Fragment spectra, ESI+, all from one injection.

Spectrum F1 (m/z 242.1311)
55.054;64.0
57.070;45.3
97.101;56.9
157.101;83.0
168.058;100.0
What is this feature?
C13H20ClNO, seen as [M+H]+; assigned to threo-Dihydrobupropion, CC(NC(C)(C)C)C(O)c1cccc(Cl)c1. Estimated probability 0.95.
Fragment ions: 55.054 = C4H7+ | 57.070 = C4H9+ from *C(C)(C)C | 97.101 = C7H13+ | 168.058 = C9H11ClN+ (C4H10O lost)
Possible structures for C13H20ClNO [M+H]+ (probability): threo-Dihydrobupropion, CC(NC(C)(C)C)C(O)c1cccc(Cl)c1, p=0.95 | other, p=0.05

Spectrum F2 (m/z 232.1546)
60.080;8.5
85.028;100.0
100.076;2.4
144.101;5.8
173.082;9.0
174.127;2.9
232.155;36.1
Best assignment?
Lipid: CAR 4:0 (C11H21NO4, [M+H]+).
Fragment ions: 60.080 = C3H10N+ | 85.028 = C4H5O2+ | 144.101 = C7H14NO2+ (C4H8O2 lost) | 173.082 = C8H13O4+ (C3H9N lost) | 232.155 = precursor

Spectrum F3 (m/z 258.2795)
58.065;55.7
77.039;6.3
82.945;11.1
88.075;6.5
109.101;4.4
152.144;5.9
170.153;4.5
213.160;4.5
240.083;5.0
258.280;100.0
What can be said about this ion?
Ion formula C16H36NO+; adduct and structure open. Estimated probability 0.97.
Fragment ions: 58.065 = C3H8N+ | 88.075 = C4H10NO+ | 109.101 = C8H13+ | 258.280 = precursor

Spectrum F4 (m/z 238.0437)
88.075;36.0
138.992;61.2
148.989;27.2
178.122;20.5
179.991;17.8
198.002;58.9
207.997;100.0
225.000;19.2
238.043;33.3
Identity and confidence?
No annotation.

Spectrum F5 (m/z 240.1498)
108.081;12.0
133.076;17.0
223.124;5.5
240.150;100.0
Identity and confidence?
C15H17N3, seen as [M+H]+; assigned to Ditolylguanidine, Cc1ccccc1N=C(N)Nc1ccccc1C. Estimated probability 0.94.
Fragment ions: 108.081 = C7H10N+ from *Nc1ccccc1C | 133.076 = C8H9N2+ from *C(N)=Nc1ccccc1C | 223.124 = C15H15N2+ (NH3 lost) | 240.150 = precursor
Possible structures for C15H17N3 [M+H]+ (probability): Ditolylguanidine, Cc1ccccc1N=C(N)Nc1ccccc1C, p=0.94 | other, p=0.06

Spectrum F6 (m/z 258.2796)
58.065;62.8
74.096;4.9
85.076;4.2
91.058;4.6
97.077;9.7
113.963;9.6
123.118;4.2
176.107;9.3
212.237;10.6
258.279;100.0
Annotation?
Ion formula C16H36NO+; adduct and structure open. Estimated probability 0.95.
Fragment ions: 58.065 = C3H8N+ | 74.096 = C4H12N+ | 123.118 = C9H15+ | 212.237 = C14H30N+ (C2H6O lost) | 258.279 = precursor

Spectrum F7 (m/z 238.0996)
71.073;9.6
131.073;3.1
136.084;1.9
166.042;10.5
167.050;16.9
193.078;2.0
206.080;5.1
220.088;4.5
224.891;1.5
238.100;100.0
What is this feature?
C13H18ClNO2, seen as [M+H-H2O]+; assigned to hydroxybupropion, CC(NC(C)(C)CO)C(=O)c1cccc(Cl)c1. Likely class: Organooxygen compounds. Estimated probability 0.97.
Fragment ions: 131.073 = C9H9N+• | 166.042 = C9H9ClN+ (C4H8O lost) | 167.050 = C9H10ClN+• | 193.078 = C12H14Cl+ (CH3NO lost) | 220.088 = C13H15ClN+ (H2O lost) | 238.100 = precursor
Possible structures for C13H18ClNO2 [M+H-H2O]+ (probability): hydroxybupropion, CC(NC(C)(C)CO)C(=O)c1cccc(Cl)c1, p=0.97 | other, p=0.03

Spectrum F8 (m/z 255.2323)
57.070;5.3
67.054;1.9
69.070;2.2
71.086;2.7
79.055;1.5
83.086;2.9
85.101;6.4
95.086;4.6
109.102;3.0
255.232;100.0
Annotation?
Ion formula C16H31O2+; adduct and structure open. Estimated probability 1.00.
Fragment ions: 57.070 = C4H9+ | 67.054 = C5H7+ | 69.070 = C5H9+ | 71.086 = C5H11+ | 79.055 = C6H7+ | 83.086 = C6H11+ | 85.101 = C6H13+ | 95.086 = C7H11+ | 109.102 = C8H13+ | 255.232 = precursor
Possible structures for C16H32O3 [M+H-H2O]+ (probability): 2-hydroxyethyl tetradecanoate, CCCCCCCCCCCCCC(=O)OCCO, p=0.34 | other, p=0.66

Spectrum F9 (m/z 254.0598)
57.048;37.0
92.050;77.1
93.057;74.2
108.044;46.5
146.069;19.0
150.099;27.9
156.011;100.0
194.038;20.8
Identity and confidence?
Likely formula C10H11N3O3S ([M+H]+, ion C10H12N3O3S+). Likely class: Benzene and substituted derivatives. Estimated probability 1.00.
Fragment ions: 92.050 = C6H6N+ | 93.057 = C6H7N+• | 108.044 = C6H6NO+ | 156.011 = C6H6NO2S+ (C4H6N2O lost) | 194.038 = C8H8N3OS+ (C2H4O2 lost)

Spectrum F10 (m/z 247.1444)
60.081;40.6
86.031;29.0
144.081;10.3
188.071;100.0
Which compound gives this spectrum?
Ion formula C14H19N2O2+; adduct and structure open. Estimated probability 1.00.
Fragment ions: 60.081 = C3H10N+ | 144.081 = C10H10N+ | 188.071 = C11H10NO2+ (C3H9N lost)

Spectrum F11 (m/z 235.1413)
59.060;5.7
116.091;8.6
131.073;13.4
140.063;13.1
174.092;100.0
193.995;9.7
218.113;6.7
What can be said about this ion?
Unassigned.

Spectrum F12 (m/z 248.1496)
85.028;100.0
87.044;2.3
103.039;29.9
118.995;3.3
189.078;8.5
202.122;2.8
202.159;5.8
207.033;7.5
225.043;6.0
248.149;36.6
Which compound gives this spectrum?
[M+H]+ of CAR 4:0;O, C11H21NO5 (rule-based lipid annotation). The places of the oxygens and of any double bond are not determined.
Fragment ions: 85.028 = C4H5O2+ | 103.039 = C4H7O3+ | 248.149 = precursor

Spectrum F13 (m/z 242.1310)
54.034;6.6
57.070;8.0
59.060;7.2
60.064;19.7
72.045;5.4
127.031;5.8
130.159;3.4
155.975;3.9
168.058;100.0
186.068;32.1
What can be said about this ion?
C13H20ClNO, seen as [M+H]+; assigned to threo-Dihydrobupropion, CC(NC(C)(C)C)C(O)c1cccc(Cl)c1. Estimated probability 0.93.
Fragment ions: 54.034 = C3H4N+ | 57.070 = C4H9+ from *C(C)(C)C | 72.045 = C3H6NO+ | 127.031 = C7H8Cl+ | 168.058 = C9H11ClN+ (C4H10O lost) | 186.068 = C9H13ClNO+ from *NC(C)C(O)c1cccc(Cl)c1
Possible structures for C13H20ClNO [M+H]+ (probability): threo-Dihydrobupropion, CC(NC(C)(C)C)C(O)c1cccc(Cl)c1, p=0.93 | other, p=0.07

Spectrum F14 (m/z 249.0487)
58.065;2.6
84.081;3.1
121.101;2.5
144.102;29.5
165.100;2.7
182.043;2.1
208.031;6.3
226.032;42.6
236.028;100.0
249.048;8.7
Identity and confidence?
No annotation.

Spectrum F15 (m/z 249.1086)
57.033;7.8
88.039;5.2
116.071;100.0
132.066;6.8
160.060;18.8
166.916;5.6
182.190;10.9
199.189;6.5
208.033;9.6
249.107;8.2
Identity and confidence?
Likely formula C9H16N2O6 ([M+H]+, ion C9H17N2O6+). Estimated probability 0.96.
Fragment ions: 57.033 = C3H5O+ | 88.039 = C3H6NO2+ | 116.071 = C5H10NO2+ | 132.066 = C5H10NO3+ | 160.060 = C6H10NO4+ (C3H7NO2 lost) | 249.107 = precursor
Possible structures for C9H16N2O6 [M+H]+ (probability): 2-[2-[bis(carboxymethyl)amino]ethyl-methylamino]acetic acid, CN(CCN(CC(=O)O)CC(=O)O)CC(=O)O, p=0.45 | other, p=0.55

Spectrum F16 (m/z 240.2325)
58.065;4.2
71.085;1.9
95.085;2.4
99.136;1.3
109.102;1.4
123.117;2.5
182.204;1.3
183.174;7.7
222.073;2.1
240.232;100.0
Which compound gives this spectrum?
Ion formula C15H30NO+; adduct and structure open. Estimated probability 0.98.
Fragment ions: 58.065 = C3H8N+ | 71.085 = C5H11+ | 95.085 = C7H11+ | 109.102 = C8H13+ | 123.117 = C9H15+ | 183.174 = C12H23O+ (C3H7N lost) | 240.232 = precursor

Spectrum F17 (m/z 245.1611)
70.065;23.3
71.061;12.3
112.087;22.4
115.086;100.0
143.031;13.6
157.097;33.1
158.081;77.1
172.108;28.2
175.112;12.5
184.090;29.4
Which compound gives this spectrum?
Likely formula C10H20N4O3 ([M+H]+, ion C10H21N4O3+). Likely class: Carboxylic acids and derivatives. Estimated probability 0.91.
Fragment ions: 70.065 = C4H8N+ | 71.061 = C3H7N2+ | 112.087 = C5H10N3+ | 115.086 = C5H11N2O+ | 157.097 = C7H13N2O2+ (C3H8N2O lost) | 158.081 = C7H12NO3+ (C3H9N3 lost) | 172.108 = C7H14N3O2+ (C3H7NO lost)
Possible structures for C10H20N4O3 [M+H]+ (probability): CN=C(NC)NCCCC(NC(C)=O)C(=O)O (in silico), p=0.23 | other, p=0.77

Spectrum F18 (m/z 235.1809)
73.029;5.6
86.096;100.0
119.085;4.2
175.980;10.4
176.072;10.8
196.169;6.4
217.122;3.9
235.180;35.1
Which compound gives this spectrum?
Likely formula C14H22N2O ([M+H]+, ion C14H23N2O+). Estimated probability 0.97.
Fragment ions: 86.096 = C5H12N+ | 119.085 = C9H11+ | 196.169 = C12H22NO+ (C2HN lost) | 235.180 = precursor

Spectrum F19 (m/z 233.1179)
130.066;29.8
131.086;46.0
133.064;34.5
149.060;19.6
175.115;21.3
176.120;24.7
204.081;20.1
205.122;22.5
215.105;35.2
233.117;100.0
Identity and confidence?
Ion formula C14H17O3+; adduct and structure open. Estimated probability 0.99.
Fragment ions: 131.086 = C10H11+ | 133.064 = C9H9O+ | 149.060 = C9H9O2+ (C5H8O lost) | 176.120 = C12H16O+• | 205.122 = C13H17O2+ (CO lost) | 233.117 = precursor

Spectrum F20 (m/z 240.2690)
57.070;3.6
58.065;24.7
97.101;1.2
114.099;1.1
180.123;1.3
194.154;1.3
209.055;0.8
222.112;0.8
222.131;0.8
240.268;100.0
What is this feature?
Ion formula C16H34N+; adduct and structure open. Estimated probability 1.00.
Fragment ions: 57.070 = C4H9+ | 58.065 = C3H8N+ | 97.101 = C7H13+ | 240.268 = precursor

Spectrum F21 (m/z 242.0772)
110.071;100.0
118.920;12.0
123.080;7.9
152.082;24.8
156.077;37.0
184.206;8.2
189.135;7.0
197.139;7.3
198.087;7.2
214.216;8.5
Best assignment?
Likely formula C9H11N3O5 ([M+H]+, ion C9H12N3O5+). Likely class: Carboxylic acids and derivatives. Estimated probability 0.95.
Fragment ions: 110.071 = C5H8N3+ | 123.080 = C8H11O+ | 152.082 = C7H10N3O+ (C2H2O4 lost) | 156.077 = C6H10N3O2+ (C3H2O3 lost) | 198.087 = C8H12N3O3+ (CO2 lost)
Possible structures for C9H11N3O5 [M+H]+ (probability): O=C(O)CC(=O)NC(Cc1cnc[nH]1)C(=O)O (in silico), p=0.22 | other, p=0.78

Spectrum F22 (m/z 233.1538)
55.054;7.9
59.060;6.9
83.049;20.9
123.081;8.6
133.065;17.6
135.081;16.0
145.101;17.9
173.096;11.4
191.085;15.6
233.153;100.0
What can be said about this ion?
Ion formula C15H21O2+; adduct and structure open. Estimated probability 0.99.
Fragment ions: 55.054 = C4H7+ | 83.049 = C5H7O+ | 123.081 = C8H11O+ | 133.065 = C9H9O+ | 135.081 = C9H11O+ (C6H10O lost) | 145.101 = C11H13+ (C4H8O2 lost) | 173.096 = C12H13O+ (C3H8O lost) | 233.153 = precursor

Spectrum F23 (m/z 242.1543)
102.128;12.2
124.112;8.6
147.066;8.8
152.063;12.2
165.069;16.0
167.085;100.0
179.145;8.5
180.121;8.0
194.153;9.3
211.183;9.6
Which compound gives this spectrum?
Ion formula C16H20NO+; adduct and structure open. Likely class: Benzene and substituted derivatives. Estimated probability 1.00.
Fragment ions: 124.112 = C8H14N+ | 165.069 = C13H9+ (C3H11NO lost) | 167.085 = C13H11+ (C3H9NO lost)

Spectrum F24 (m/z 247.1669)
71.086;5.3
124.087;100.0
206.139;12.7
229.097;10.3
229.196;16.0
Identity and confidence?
No annotation.

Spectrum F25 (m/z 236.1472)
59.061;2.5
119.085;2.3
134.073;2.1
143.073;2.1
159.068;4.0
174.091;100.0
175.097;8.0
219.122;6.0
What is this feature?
No confident match or formula.

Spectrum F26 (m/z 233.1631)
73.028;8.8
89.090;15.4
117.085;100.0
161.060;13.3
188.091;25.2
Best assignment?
Unknown.

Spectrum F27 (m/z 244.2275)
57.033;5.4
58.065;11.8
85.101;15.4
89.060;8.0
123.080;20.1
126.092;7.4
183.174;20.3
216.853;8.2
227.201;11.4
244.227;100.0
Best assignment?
Best ion formula, uncertain: C14H30NO2+. Estimated probability 0.86.
Fragment ions: 57.033 = C3H5O+ | 58.065 = C3H8N+ | 85.101 = C6H13+ | 123.080 = C8H11O+ | 126.092 = C7H12NO+ | 183.174 = C12H23O+ (C2H7NO lost) | 227.201 = C14H27O2+ (NH3 lost) | 244.227 = precursor
Possible structures for C14H29NO2 [M+H]+ (probability): N-lauroylethanolamine, CCCCCCCCCCCC(=O)NCCO, p=0.30 | 2-aminoethyl dodecanoate, CCCCCCCCCCCC(=O)OCCN, p=0.04 | other, p=0.66

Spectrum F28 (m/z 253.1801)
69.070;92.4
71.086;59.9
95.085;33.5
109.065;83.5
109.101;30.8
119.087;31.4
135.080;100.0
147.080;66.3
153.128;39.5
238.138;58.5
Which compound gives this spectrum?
Ion formula C15H25O3+; adduct and structure open. Estimated probability 0.96.
Fragment ions: 69.070 = C5H9+ | 71.086 = C5H11+ | 95.085 = C7H11+ | 109.065 = C7H9O+ | 109.101 = C8H13+ | 135.080 = C9H11O+ | 153.128 = C10H17O+
Possible structures for C15H24O3 [M+H]+ (probability): 5-Demethoxyfumagillol, CC(C)=CCC1OC1(C)C1CC(O)CCC12CO2, p=0.11 | CC(C)=CCCC(C)(O)C1CC(O)C(C)=CC1=O, p=0.07 | CC(CC=CC(C)(C)O)C12C=CC(C)(CC1)OO2, p=0.05 | other, p=0.77

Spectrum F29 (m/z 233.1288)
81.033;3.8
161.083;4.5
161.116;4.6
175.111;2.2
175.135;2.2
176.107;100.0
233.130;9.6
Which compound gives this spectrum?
Best ion formula, uncertain: C13H17N2O2+. Estimated probability 0.90.
Fragment ions: 176.107 = C11H14NO+ (C2H3NO lost) | 233.130 = precursor

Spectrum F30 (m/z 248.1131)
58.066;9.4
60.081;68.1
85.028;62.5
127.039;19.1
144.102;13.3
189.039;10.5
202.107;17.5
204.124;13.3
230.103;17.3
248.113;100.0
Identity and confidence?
[M+H]+ of CAR 3:1;O2, C10H17NO6 (rule-based lipid annotation).
Fragment ions: 58.066 = C3H8N+ | 60.081 = C3H10N+ | 85.028 = C4H5O2+ | 127.039 = C6H7O3+ | 144.102 = C7H14NO2+ | 189.039 = C7H9O6+ (C3H9N lost) | 202.107 = C9H16NO4+ (CH2O2 lost) | 204.124 = C9H18NO4+ (CO2 lost) | 230.103 = C10H16NO5+ (H2O lost) | 248.113 = precursor

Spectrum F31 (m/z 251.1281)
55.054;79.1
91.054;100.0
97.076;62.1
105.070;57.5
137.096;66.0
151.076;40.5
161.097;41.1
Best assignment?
Ion formula C14H19O4+; adduct and structure open. Estimated probability 0.98.
Fragment ions: 55.054 = C4H7+ | 91.054 = C7H7+ | 105.070 = C8H9+ | 137.096 = C9H13O+ | 151.076 = C9H11O2+

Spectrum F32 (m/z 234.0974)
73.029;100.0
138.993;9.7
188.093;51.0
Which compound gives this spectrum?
Ion formula C9H16NO6+; adduct and structure open. Estimated probability 0.93.
Fragment ions: 73.029 = C3H5O2+

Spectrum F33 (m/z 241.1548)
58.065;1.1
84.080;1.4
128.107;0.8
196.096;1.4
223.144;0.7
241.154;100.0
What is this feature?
Likely formula C12H20N2O3 ([M+H]+, ion C12H21N2O3+). Estimated probability 0.89.
Fragment ions: 58.065 = C3H8N+ | 84.080 = C5H10N+ | 128.107 = C7H14NO+ | 196.096 = C10H14NO3+ (C2H7N lost) | 223.144 = C12H19N2O2+ (H2O lost) | 241.154 = precursor

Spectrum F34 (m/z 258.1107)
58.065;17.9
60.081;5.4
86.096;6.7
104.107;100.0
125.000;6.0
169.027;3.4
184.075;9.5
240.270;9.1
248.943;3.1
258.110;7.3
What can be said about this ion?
C8H21NO6P, seen as [M]+. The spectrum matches Glycero-3-phosphocholine, C[N+](C)(C)CCOP(=O)(O)OCC(O)CO (MSI level 2). Isomers are not excluded.
Fragment ions: 60.081 = C3H10N+ | 86.096 = C5H12N+ | 104.107 = C5H14NO+ | 125.000 = C2H6O4P+ | 258.110 = precursor

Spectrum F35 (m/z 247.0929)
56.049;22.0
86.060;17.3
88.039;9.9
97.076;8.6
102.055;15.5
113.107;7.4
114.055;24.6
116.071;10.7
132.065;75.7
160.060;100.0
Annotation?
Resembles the [M+H]+ spectrum of EDTA (O=C(O)CN(CCN(CC(=O)O)CC(=O)O)CC(=O)O, m/z 293.0979); the precursor differs by -CH2O2. Likely C9H14N2O6, observed as [M+H]+. The scaffold is a hypothesis.
Fragment ions: 56.049 = C3H6N+ | 86.060 = C4H8NO+ | 88.039 = C3H6NO2+ | 102.055 = C4H8NO2+ | 114.055 = C5H8NO2+ | 132.065 = C5H10NO3+ | 160.060 = C6H10NO4+ (C3H5NO2 lost)

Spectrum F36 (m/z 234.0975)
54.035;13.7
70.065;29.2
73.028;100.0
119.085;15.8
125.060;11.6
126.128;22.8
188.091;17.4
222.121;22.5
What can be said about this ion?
Ion formula C9H16NO6+; adduct and structure open. Estimated probability 0.97.
Fragment ions: 70.065 = C4H8N+ | 73.028 = C3H5O2+ | 125.060 = C7H9O2+ | 188.091 = C8H14NO4+ (CH2O2 lost)

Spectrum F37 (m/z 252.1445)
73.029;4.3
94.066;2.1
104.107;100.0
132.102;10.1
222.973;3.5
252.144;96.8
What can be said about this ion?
Best ion formula, uncertain: C10H22NO6+. Estimated probability 0.80.
Fragment ions: 73.029 = C3H5O2+ | 104.107 = C5H14NO+ | 132.102 = C6H14NO2+ | 252.144 = precursor

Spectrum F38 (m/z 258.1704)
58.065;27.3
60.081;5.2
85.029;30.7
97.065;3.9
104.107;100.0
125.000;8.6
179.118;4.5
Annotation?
Ion formula C13H24NO4+; adduct and structure open. Likely class: Fatty Acyls. Estimated probability 1.00.
Fragment ions: 58.065 = C3H8N+ | 60.081 = C3H10N+ | 85.029 = C4H5O2+ | 104.107 = C5H14NO+
